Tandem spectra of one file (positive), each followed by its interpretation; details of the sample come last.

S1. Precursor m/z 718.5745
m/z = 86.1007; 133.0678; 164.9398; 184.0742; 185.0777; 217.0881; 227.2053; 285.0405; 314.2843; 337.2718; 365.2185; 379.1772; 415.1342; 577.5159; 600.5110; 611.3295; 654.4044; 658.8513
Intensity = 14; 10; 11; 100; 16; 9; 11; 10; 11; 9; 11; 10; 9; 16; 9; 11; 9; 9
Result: Lipid: PC O-32:1 (C40H80NO7P, [M+H]+). Retention time: 6.5 min.
Peak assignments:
314.2843 C22H36N+
337.2718 C21H37O3+
577.5159 C37H69O4+
600.5110 C35H71NO4P+

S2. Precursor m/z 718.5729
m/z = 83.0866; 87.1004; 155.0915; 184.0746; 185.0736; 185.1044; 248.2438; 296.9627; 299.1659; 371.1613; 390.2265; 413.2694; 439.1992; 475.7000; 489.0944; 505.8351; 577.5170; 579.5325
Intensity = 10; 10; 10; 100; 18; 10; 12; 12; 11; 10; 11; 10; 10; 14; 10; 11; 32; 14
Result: ether phosphatidylcholine; PC O-32:1; C40H80NO7P; [M+H]+. Only the total of carbons and double bonds is known. Retention time: 6.7 min.
Peak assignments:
577.5170 C37H69O4+
579.5325 C37H71O4+

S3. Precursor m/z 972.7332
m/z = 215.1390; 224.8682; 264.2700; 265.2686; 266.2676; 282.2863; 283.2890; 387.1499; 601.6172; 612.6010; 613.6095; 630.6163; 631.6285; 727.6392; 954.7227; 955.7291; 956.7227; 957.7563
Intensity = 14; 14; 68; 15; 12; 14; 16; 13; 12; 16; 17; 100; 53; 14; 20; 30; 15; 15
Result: Lipid Hex2Cer 42:2;O2 (C54H101NO13, [M+H]+); chains and positions are not fixed. Retention time: 6.9 min.
Peak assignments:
264.2700 C18H34N+
387.1499 C14H27O12+
613.6095 C39H81O4+
630.6163 C42H80NO2+
727.6392 C44H87O7+
954.7227 C54H100NO12+ (loss of H2O)
955.7291 C54H101NO12+•

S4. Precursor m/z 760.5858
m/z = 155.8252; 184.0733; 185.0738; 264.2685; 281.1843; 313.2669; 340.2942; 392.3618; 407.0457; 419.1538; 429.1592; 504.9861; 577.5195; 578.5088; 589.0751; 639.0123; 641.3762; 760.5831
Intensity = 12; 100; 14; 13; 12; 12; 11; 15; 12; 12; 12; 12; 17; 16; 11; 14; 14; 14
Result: phosphatidylcholine; PC 34:1; C42H82NO8P; [M+H]+. Retention time: 6.9 min.
Peak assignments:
264.2685 C18H34N+
577.5195 C37H69O4+
760.5831 precursor

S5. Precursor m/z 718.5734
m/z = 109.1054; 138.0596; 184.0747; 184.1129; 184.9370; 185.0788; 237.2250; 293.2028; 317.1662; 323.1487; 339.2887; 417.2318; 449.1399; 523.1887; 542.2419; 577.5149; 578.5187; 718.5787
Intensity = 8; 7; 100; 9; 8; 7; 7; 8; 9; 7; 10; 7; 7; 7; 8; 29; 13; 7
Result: Lipid: PC O-32:1 (C40H80NO7P, [M+H]+). Sum composition; the individual chains are not resolved. Retention time: 7.0 min.
Peak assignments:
184.1129 C13H14N+
339.2887 C21H39O3+
577.5149 C37H69O4+
718.5787 precursor

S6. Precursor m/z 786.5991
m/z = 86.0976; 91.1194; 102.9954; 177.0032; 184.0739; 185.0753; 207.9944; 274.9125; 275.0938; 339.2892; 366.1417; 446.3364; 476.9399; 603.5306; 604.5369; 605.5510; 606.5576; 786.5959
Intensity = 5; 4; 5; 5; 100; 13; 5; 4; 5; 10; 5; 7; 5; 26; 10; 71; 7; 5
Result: Fragments are those of a phosphatidylcholine. Mass fits PC 36:2, C44H84NO8P, as [M+H]+. Retention time: 7.2 min.
Peak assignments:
339.2892 C21H39O3+
446.3364 C24H49NO4P+
603.5306 C39H71O4+
605.5510 C39H73O4+
786.5959 precursor

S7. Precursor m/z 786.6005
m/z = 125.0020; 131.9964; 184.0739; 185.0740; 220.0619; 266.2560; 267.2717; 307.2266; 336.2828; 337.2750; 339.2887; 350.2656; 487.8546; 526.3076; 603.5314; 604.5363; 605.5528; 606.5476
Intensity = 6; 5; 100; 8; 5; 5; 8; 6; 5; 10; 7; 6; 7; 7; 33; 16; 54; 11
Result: Level 3: PC 36:2 | C44H84NO8P | [M+H]+. Retention time: 7.3 min.
Peak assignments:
307.2266 C19H31O3+
337.2750 C21H37O3+
339.2887 C21H39O3+
603.5314 C39H71O4+
606.5476 C38H72NO4+

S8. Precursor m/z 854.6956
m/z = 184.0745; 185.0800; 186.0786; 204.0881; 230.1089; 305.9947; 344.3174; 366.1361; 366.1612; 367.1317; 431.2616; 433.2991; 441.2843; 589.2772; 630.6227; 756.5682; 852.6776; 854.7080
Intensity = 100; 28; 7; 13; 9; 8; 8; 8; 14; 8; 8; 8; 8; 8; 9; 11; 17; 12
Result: ether phosphatidylcholine; PC O-42:3; C50H96NO7P; [M+H]+. Retention time: 8.1 min.
Peak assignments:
344.3174 C20H42NO3+
854.7080 precursor

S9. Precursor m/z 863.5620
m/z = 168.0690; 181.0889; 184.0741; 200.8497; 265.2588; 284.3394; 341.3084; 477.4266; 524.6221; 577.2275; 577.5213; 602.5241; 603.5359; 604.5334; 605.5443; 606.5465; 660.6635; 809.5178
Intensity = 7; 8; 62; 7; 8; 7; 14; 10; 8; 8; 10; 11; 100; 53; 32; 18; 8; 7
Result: No annotation. Retention time: 8.1 min.

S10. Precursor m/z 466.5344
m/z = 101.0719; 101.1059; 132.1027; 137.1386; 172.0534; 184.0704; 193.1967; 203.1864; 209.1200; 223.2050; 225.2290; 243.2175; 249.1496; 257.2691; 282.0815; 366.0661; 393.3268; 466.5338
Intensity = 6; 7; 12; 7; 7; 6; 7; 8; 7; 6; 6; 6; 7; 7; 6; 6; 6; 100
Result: Unassigned. Retention time: 8.9 min.

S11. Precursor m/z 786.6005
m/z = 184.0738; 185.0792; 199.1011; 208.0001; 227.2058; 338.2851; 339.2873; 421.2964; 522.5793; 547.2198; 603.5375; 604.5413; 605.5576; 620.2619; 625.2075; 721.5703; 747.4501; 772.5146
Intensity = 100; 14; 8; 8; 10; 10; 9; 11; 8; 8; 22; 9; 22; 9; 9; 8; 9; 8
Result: Fragments are those of a phosphatidylcholine. Mass fits PC 36:2, C44H84NO8P, as [M+H]+. Retention time: 11.6 min.
Peak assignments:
208.0001 C5H7NO6P+
338.2851 C24H36N+
339.2873 C21H39O3+
421.2964 C25H41O5+
721.5703 C40H82O8P+ (loss of C4H3N)

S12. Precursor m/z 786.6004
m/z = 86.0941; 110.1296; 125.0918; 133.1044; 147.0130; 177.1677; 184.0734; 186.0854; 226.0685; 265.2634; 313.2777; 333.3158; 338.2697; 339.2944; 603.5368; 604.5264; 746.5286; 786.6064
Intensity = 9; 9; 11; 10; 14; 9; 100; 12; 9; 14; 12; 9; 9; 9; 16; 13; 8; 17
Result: [M+H]+ of PC 36:2, C44H84NO8P (rule-based lipid annotation). Retention time: 11.7 min.
Peak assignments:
313.2777 C22H35N+•
333.3158 C23H41O+
338.2697 C20H36NO3+
786.6064 precursor

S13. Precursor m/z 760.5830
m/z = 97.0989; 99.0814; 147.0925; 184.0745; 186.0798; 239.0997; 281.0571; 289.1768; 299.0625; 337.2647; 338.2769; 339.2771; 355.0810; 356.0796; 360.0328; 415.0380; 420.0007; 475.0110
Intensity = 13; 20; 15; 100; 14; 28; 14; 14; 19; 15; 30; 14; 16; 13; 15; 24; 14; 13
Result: PC 34:1, C42H82NO8P, [M+H]+; phosphatidylcholine by its class-specific fragments. Sum composition; the individual chains are not resolved. Retention time: 11.9 min.
Peak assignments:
99.0814 C6H11O+
281.0571 C13H14O5P+

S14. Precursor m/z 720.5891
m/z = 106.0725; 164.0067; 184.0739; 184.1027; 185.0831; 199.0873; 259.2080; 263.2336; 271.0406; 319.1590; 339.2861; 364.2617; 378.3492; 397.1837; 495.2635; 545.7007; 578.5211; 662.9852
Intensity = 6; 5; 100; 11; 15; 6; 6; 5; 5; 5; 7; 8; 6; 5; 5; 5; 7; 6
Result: ether phosphatidylcholine; PC O-32:0; C40H82NO7P; [M+H]+. Sum composition; the individual chains are not resolved. Retention time: 12.1 min.
Peak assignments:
185.0831 C12H11NO+•

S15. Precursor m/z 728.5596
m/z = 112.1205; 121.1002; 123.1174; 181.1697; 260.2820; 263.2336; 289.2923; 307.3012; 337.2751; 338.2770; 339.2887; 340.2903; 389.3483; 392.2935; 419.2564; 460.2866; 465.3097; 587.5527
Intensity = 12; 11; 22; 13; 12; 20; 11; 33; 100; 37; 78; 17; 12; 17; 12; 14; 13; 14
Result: The ion is C41H79NO7P+. Likely class: Glycerophospholipids. Retention time: 12.4 min.
Peak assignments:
121.1002 C9H13+
123.1174 C9H15+
307.3012 C21H39O+
337.2751 C21H37O3+
339.2887 C21H39O3+
419.2564 C21H40O6P+
587.5527 C36H76O3P+

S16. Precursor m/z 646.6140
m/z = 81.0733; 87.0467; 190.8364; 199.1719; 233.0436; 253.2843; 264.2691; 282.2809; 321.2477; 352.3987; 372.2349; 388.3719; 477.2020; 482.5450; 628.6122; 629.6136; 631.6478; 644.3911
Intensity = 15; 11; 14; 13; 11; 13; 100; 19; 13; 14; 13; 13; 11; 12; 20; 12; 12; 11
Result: [M+H]+ of Cer 18:1;O2/24:2, C42H79NO3 (rule-based lipid annotation). Double-bond positions are not determined. Retention time: 12.9 min.
Peak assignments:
264.2691 C18H34N+
388.3719 C27H48O+•
629.6136 C42H79NO2+•

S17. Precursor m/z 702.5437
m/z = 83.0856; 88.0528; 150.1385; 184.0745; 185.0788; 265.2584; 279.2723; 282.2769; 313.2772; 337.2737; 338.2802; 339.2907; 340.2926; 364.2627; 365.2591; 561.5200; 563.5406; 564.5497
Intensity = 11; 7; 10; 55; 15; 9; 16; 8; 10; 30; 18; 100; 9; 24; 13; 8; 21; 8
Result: The ion is C39H77NO7P+. Likely class: Glycerophospholipids. Retention time: 13.3 min.
Peak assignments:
83.0856 C6H11+
313.2772 C22H35N+•
337.2737 C21H37O3+
338.2802 C17H41NO3P+
339.2907 C21H39O3+
561.5200 C37H69O3+
563.5406 C37H71O3+

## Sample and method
MS platform: maXis
Study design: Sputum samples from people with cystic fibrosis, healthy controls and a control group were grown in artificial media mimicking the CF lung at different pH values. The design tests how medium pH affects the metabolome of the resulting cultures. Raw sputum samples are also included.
Run type: blank
Data set: WinCF pH Experiments
Repository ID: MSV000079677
